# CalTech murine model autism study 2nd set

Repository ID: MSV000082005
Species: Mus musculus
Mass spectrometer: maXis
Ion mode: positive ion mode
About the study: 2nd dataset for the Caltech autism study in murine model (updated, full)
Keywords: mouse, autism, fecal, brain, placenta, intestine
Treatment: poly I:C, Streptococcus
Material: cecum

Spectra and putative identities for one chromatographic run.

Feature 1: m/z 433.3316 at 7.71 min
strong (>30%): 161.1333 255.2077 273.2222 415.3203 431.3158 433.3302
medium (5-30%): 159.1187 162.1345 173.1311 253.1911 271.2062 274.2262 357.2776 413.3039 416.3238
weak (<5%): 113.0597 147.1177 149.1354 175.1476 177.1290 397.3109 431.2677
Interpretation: Likely formula C27H44O4 ([M+H]+, ion C27H45O4+).
Peaks: 433.3302 = C27H45O4+ (precursor); 415.3203 = C27H43O3+ loss of H2O; 397.3109 = C27H41O2+ loss of 2 H2O; 357.2776 = C24H37O2+ loss of C3H8O2; 273.2222 = C19H29O+; 271.2062 = C19H27O+; 175.1476 = C13H19+; 173.1311 = C13H17+; 161.1333 = C12H17+; 147.1177 = C11H15+; 113.0597 = C6H9O2+

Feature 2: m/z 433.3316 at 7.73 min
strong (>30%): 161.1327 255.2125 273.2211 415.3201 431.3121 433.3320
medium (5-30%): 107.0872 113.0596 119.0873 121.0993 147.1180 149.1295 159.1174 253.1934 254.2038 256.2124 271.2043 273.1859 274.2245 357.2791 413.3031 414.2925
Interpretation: Ion formula C27H45O4+; adduct and structure open.
Peaks: 433.3320 = C27H45O4+ (precursor); 415.3201 = C27H43O3+ loss of H2O; 357.2791 = C24H37O2+ loss of C3H8O2; 273.2211 = C19H29O+; 273.1859 = C18H25O2+; 271.2043 = C19H27O+; 255.2125 = C19H27+; 161.1327 = C12H17+; 159.1174 = C12H15+; 147.1180 = C11H15+; 113.0596 = C6H9O2+

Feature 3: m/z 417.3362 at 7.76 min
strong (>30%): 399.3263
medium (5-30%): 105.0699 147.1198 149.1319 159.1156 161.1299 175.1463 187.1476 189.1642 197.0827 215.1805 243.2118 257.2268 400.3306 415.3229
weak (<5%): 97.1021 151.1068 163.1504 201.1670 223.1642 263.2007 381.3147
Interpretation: Formula C27H44O3, ion [M+H]+. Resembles 3-hydroxy-5-cholestenoic acid (CC(CCCC(C)C1CCC2C3CC=C4CC(O)CCC4(C)C3CCC12C)C(=O)O) but not peak for peak; possibly an isomer.
Peaks: 399.3263 = C27H43O2+ loss of H2O; 381.3147 = C27H41O+ loss of 2 H2O; 263.2007 = C17H27O2+; 257.2268 = C19H29+; 243.2118 = C18H27+; 215.1805 = C16H23+; 189.1642 = C14H21+; 187.1476 = C14H19+; 159.1156 = C12H15+; 149.1319 = C11H17+; 105.0699 = C8H9+; 97.1021 = C7H13+

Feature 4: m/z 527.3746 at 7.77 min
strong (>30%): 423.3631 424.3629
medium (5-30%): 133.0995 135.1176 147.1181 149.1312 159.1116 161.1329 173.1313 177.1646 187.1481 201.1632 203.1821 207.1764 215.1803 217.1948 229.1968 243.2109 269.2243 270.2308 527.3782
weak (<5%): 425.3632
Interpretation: Ion formula C33H51O5+; adduct and structure open.
Peaks: 527.3782 = C33H51O5+ (precursor); 423.3631 = C30H47O+; 269.2243 = C20H29+; 243.2109 = C18H27+; 229.1968 = C17H25+; 217.1948 = C16H25+; 215.1803 = C16H23+; 201.1632 = C15H21+; 187.1481 = C14H19+; 177.1646 = C13H21+; 173.1313 = C13H17+; 161.1329 = C12H17+; 149.1312 = C11H17+; 135.1176 = C10H15+

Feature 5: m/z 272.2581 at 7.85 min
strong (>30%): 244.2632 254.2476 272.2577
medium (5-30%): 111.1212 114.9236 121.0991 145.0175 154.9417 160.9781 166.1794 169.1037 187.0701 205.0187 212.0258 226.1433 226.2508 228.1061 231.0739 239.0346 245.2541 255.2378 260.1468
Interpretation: Ion formula C16H34NO2+; adduct and structure open.
Peaks: 272.2577 = C16H34NO2+ (precursor); 254.2476 = C16H32NO+ loss of H2O; 244.2632 = C15H34NO+ loss of CO

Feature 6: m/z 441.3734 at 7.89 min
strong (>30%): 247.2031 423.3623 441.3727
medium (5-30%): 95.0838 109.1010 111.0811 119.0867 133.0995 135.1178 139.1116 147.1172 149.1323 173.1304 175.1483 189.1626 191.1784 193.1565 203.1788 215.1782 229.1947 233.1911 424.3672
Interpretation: Ion formula C30H49O2+; adduct and structure open.
Peaks: 441.3727 = C30H49O2+ (precursor); 423.3623 = C30H47O+ loss of H2O; 233.1911 = C16H25O+; 229.1947 = C17H25+; 215.1782 = C16H23+; 203.1788 = C15H23+; 191.1784 = C14H23+; 189.1626 = C14H21+; 175.1483 = C13H19+; 149.1323 = C11H17+; 147.1172 = C11H15+; 139.1116 = C9H15O+; 135.1178 = C10H15+; 119.0867 = C9H11+; 111.0811 = C7H11O+; 109.1010 = C8H13+

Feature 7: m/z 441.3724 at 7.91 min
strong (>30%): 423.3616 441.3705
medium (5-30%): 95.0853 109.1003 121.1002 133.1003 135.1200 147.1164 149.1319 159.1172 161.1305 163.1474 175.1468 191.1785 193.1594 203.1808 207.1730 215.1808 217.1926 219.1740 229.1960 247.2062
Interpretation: Tentative: Soyaspongenol C (C30H48O2, [M+H]+), C1(C)(CO)C(O)CCC2(C)C1CCC1(C)C2CC=C2C3CC(C)(C)C=CC3(C)CCC21C, or a close isomer.
Peaks: 441.3705 = C30H49O2+ (precursor); 423.3616 = C30H47O+ loss of H2O; 247.2062 = C17H27O+; 229.1960 = C17H25+; 219.1740 = C15H23O+; 215.1808 = C16H23+; 203.1808 = C15H23+; 191.1785 = C14H23+; 175.1468 = C13H19+; 163.1474 = C12H19+; 159.1172 = C12H15+; 149.1319 = C11H17+; 147.1164 = C11H15+; 133.1003 = C10H13+; 121.1002 = C9H13+; 109.1003 = C8H13+; 95.0853 = C7H11+

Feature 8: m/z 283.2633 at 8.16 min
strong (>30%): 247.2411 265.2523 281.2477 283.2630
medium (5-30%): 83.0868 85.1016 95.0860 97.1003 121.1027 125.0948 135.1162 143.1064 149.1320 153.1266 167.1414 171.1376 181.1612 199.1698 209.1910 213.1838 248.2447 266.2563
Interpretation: Ion formula C18H35O2+; adduct and structure open.
Peaks: 283.2630 = C18H35O2+ (precursor); 265.2523 = C18H33O+ loss of H2O; 247.2411 = C18H31+ loss of 2 H2O; 213.1838 = C13H25O2+ loss of C5H10; 209.1910 = C14H25O+ loss of C4H10O; 199.1698 = C12H23O2+ loss of C6H12; 171.1376 = C10H19O2+; 153.1266 = C10H17O+; 149.1320 = C11H17+; 143.1064 = C8H15O2+; 135.1162 = C10H15+; 125.0948 = C8H13O+; 97.1003 = C7H13+; 95.0860 = C7H11+; 85.1016 = C6H13+

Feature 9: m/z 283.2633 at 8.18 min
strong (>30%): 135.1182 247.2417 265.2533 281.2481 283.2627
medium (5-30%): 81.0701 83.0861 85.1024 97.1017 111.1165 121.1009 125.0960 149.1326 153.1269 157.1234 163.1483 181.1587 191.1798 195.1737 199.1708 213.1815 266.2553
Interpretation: Likely formula C18H34O2 ([M+H]+, ion C18H35O2+).
Peaks: 283.2627 = C18H35O2+ (precursor); 265.2533 = C18H33O+ loss of H2O; 247.2417 = C18H31+ loss of 2 H2O; 199.1708 = C12H23O2+ loss of C6H12; 195.1737 = C13H23O+ loss of C5H12O; 181.1587 = C12H21O+; 157.1234 = C9H17O2+; 153.1269 = C10H17O+; 149.1326 = C11H17+; 125.0960 = C8H13O+; 121.1009 = C9H13+; 111.1165 = C8H15+; 97.1017 = C7H13+; 85.1024 = C6H13+; 83.0861 = C6H11+; 81.0701 = C6H9+

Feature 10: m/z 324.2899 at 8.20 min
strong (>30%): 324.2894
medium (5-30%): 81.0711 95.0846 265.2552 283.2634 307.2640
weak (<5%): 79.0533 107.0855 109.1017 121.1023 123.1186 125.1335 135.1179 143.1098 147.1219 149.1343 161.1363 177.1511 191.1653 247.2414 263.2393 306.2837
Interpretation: Ion formula C20H38NO2+; adduct and structure open.
Peaks: 324.2894 = C20H38NO2+ (precursor); 307.2640 = C20H35O2+ loss of NH3; 283.2634 = C18H35O2+ loss of C2H3N; 247.2414 = C18H31+ loss of C2H7NO2; 177.1511 = C12H19N+•; 135.1179 = C10H15+; 125.1335 = C9H17+; 121.1023 = C9H13+; 109.1017 = C8H13+; 107.0855 = C8H11+; 95.0846 = C7H11+; 81.0711 = C6H9+; 79.0533 = C6H7+

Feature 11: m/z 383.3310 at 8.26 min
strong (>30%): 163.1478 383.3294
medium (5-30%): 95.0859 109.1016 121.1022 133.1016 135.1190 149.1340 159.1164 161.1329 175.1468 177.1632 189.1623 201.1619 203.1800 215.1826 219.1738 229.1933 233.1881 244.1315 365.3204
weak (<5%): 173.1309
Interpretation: Ion formula C27H43O+; adduct and structure open.
Peaks: 383.3294 = C27H43O+ (precursor); 365.3204 = C27H41+ loss of H2O; 233.1881 = C16H25O+; 229.1933 = C17H25+; 219.1738 = C15H23O+; 203.1800 = C15H23+; 189.1623 = C14H21+; 177.1632 = C13H21+; 175.1468 = C13H19+; 163.1478 = C12H19+; 161.1329 = C12H17+; 159.1164 = C12H15+; 133.1016 = C10H13+; 121.1022 = C9H13+; 109.1016 = C8H13+; 95.0859 = C7H11+

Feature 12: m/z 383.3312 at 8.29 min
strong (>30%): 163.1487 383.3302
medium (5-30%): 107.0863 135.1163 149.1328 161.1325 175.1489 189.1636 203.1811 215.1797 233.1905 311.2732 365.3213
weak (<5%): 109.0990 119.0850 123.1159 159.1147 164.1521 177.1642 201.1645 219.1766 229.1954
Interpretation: Ion formula C27H43O+; adduct and structure open.
Peaks: 383.3302 = C27H43O+ (precursor); 365.3213 = C27H41+ loss of H2O; 311.2732 = C23H35+ loss of C4H8O; 233.1905 = C16H25O+; 229.1954 = C17H25+; 215.1797 = C16H23+; 201.1645 = C15H21+; 189.1636 = C14H21+; 177.1642 = C13H21+; 175.1489 = C13H19+; 163.1487 = C12H19+; 161.1325 = C12H17+; 149.1328 = C11H17+; 135.1163 = C10H15+; 123.1159 = C9H15+; 119.0850 = C9H11+; 107.0863 = C8H11+

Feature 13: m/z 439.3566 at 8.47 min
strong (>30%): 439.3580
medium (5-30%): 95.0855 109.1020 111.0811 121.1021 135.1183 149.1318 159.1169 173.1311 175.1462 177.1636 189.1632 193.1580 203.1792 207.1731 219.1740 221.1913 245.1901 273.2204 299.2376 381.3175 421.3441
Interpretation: Ion formula C30H47O2+; adduct and structure open.
Peaks: 439.3580 = C30H47O2+ (precursor); 421.3441 = C30H45O+ loss of H2O; 381.3175 = C27H41O+ loss of C3H6O; 299.2376 = C21H31O+; 273.2204 = C19H29O+; 245.1901 = C17H25O+; 221.1913 = C15H25O+; 219.1740 = C15H23O+; 207.1731 = C14H23O+; 203.1792 = C15H23+; 193.1580 = C13H21O+; 189.1632 = C14H21+; 177.1636 = C13H21+; 173.1311 = C13H17+; 159.1169 = C12H15+; 149.1318 = C11H17+; 121.1021 = C9H13+; 111.0811 = C7H11O+; 109.1020 = C8H13+; 95.0855 = C7H11+

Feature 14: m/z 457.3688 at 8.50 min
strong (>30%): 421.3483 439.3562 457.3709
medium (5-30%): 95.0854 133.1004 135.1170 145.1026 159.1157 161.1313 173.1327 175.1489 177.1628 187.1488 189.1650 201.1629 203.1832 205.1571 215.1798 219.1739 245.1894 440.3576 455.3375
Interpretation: Ion formula C30H49O3+; adduct and structure open.
Peaks: 457.3709 = C30H49O3+ (precursor); 439.3562 = C30H47O2+ loss of H2O; 421.3483 = C30H45O+ loss of 2 H2O; 245.1894 = C17H25O+; 219.1739 = C15H23O+; 215.1798 = C16H23+; 205.1571 = C14H21O+; 201.1629 = C15H21+; 189.1650 = C14H21+; 187.1488 = C14H19+; 177.1628 = C13H21+; 175.1489 = C13H19+; 173.1327 = C13H17+; 161.1313 = C12H17+; 159.1157 = C12H15+; 135.1170 = C10H15+; 133.1004 = C10H13+; 95.0854 = C7H11+

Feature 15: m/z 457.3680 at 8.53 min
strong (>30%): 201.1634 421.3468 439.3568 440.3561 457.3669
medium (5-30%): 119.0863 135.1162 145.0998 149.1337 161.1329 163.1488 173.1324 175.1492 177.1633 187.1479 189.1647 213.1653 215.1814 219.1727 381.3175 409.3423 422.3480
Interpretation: Likely formula C30H48O3 ([M+H]+, ion C30H49O3+).
Peaks: 457.3669 = C30H49O3+ (precursor); 439.3568 = C30H47O2+ loss of H2O; 421.3468 = C30H45O+ loss of 2 H2O; 381.3175 = C27H41O+ loss of C3H8O2; 219.1727 = C15H23O+; 213.1653 = C16H21+; 201.1634 = C15H21+; 189.1647 = C14H21+; 187.1479 = C14H19+; 177.1633 = C13H21+; 175.1492 = C13H19+; 173.1324 = C13H17+; 163.1488 = C12H19+; 161.1329 = C12H17+; 135.1162 = C10H15+; 119.0863 = C9H11+

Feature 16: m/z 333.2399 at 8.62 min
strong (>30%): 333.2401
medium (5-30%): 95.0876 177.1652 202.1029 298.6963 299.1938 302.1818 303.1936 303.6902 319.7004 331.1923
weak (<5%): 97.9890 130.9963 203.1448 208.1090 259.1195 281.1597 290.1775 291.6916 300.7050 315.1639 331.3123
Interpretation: No confident match or formula.

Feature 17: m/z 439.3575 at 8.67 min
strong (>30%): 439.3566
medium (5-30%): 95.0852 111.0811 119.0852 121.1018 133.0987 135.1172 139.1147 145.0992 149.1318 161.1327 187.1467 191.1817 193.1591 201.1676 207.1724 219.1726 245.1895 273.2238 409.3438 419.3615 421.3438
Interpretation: Ion formula C30H47O2+; adduct and structure open.
Peaks: 439.3566 = C30H47O2+ (precursor); 421.3438 = C30H45O+ loss of H2O; 409.3438 = C29H45O+ loss of CH2O; 245.1895 = C17H25O+; 219.1726 = C15H23O+; 193.1591 = C13H21O+; 187.1467 = C14H19+; 161.1327 = C12H17+; 149.1318 = C11H17+; 135.1172 = C10H15+; 121.1018 = C9H13+; 119.0852 = C9H11+; 111.0811 = C7H11O+; 95.0852 = C7H11+

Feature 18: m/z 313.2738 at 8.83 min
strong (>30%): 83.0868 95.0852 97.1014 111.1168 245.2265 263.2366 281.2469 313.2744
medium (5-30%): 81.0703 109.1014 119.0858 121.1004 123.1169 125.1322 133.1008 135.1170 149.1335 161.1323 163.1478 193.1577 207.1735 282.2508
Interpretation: Ion formula C19H37O3+; adduct and structure open.
Peaks: 313.2744 = C19H37O3+ (precursor); 281.2469 = C18H33O2+ loss of CH4O; 263.2366 = C18H31O+ loss of CH6O2; 245.2265 = C18H29+ loss of CH8O3; 163.1478 = C12H19+; 161.1323 = C12H17+; 149.1335 = C11H17+; 135.1170 = C10H15+; 133.1008 = C10H13+; 125.1322 = C9H17+; 123.1169 = C9H15+; 121.1004 = C9H13+; 119.0858 = C9H11+; 111.1168 = C8H15+; 109.1014 = C8H13+; 97.1014 = C7H13+; 95.0852 = C7H11+; 81.0703 = C6H9+

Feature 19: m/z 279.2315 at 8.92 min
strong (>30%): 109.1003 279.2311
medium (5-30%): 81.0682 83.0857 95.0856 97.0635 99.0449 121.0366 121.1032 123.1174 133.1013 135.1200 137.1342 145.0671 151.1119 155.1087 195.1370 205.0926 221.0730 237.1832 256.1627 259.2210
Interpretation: Ion formula C18H31O2+; adduct and structure open.
Peaks: 279.2311 = C18H31O2+ (precursor); 237.1832 = C15H25O2+ loss of C3H6; 195.1370 = C12H19O2+ loss of C6H12; 151.1119 = C10H15O+; 133.1013 = C10H13+; 123.1174 = C9H15+; 109.1003 = C8H13+; 99.0449 = C5H7O2+; 95.0856 = C7H11+; 83.0857 = C6H11+

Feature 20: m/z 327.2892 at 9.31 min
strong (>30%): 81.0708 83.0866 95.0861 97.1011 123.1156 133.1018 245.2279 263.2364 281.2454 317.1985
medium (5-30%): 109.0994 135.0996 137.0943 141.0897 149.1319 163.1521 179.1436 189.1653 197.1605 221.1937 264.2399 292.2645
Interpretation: Ion formula C20H39O3+; adduct and structure open.
Peaks: 281.2454 = C18H33O2+ loss of C2H6O; 263.2364 = C18H31O+ loss of C2H8O2; 245.2279 = C18H29+ loss of C2H10O3; 179.1436 = C12H19O+; 149.1319 = C11H17+; 141.0897 = C8H13O2+; 133.1018 = C10H13+; 123.1156 = C9H15+; 97.1011 = C7H13+; 95.0861 = C7H11+; 83.0866 = C6H11+; 81.0708 = C6H9+

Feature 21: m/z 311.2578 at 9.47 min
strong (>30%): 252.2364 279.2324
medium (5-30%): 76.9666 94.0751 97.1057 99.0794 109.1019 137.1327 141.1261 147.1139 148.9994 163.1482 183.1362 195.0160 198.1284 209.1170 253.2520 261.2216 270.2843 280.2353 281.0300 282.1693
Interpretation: Ion formula C19H35O3+; adduct and structure open.
Peaks: 279.2324 = C18H31O2+ loss of CH4O; 261.2216 = C18H29O+ loss of CH6O2; 253.2520 = C17H33O+ loss of C2H2O2; 163.1482 = C12H19+; 137.1327 = C10H17+; 109.1019 = C8H13+; 99.0794 = C6H11O+

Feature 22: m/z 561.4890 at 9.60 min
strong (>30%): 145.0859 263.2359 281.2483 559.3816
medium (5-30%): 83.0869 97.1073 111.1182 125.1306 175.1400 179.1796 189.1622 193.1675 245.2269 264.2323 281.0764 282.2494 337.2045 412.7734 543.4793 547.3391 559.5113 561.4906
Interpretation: Ion formula C36H65O4+; adduct and structure open.
Peaks: 561.4906 = C36H65O4+ (precursor); 543.4793 = C36H63O3+ loss of H2O; 281.2483 = C18H33O2+; 263.2359 = C18H31O+; 245.2269 = C18H29+; 179.1796 = C13H23+; 145.0859 = C7H13O3+

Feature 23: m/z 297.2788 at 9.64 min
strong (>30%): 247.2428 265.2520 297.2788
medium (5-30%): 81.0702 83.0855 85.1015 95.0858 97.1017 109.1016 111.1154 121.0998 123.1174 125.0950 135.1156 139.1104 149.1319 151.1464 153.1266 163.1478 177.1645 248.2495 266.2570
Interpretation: Ion formula C19H37O2+; adduct and structure open.
Peaks: 297.2788 = C19H37O2+ (precursor); 265.2520 = C18H33O+ loss of CH4O; 247.2428 = C18H31+ loss of CH6O2; 163.1478 = C12H19+; 153.1266 = C10H17O+; 149.1319 = C11H17+; 135.1156 = C10H15+; 125.0950 = C8H13O+; 123.1174 = C9H15+; 109.1016 = C8H13+; 97.1017 = C7H13+; 95.0858 = C7H11+; 85.1015 = C6H13+; 83.0855 = C6H11+; 81.0702 = C6H9+

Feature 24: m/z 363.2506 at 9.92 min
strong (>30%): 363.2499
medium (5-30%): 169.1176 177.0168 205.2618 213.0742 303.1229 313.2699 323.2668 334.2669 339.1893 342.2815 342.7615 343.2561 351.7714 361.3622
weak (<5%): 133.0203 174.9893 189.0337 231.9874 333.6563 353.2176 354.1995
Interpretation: Unassigned.

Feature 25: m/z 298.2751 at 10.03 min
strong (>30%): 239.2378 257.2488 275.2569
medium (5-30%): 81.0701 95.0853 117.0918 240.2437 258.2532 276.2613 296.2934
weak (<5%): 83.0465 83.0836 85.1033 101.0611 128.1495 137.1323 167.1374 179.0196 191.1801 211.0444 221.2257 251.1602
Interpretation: Ion formula C18H36NO2+; adduct and structure open.
Peaks: 257.2488 = C16H33O2+ loss of C2H3N; 239.2378 = C16H31O+ loss of C2H5NO; 221.2257 = C16H29+ loss of C2H7NO2; 117.0918 = C6H13O2+; 95.0853 = C7H11+; 81.0701 = C6H9+
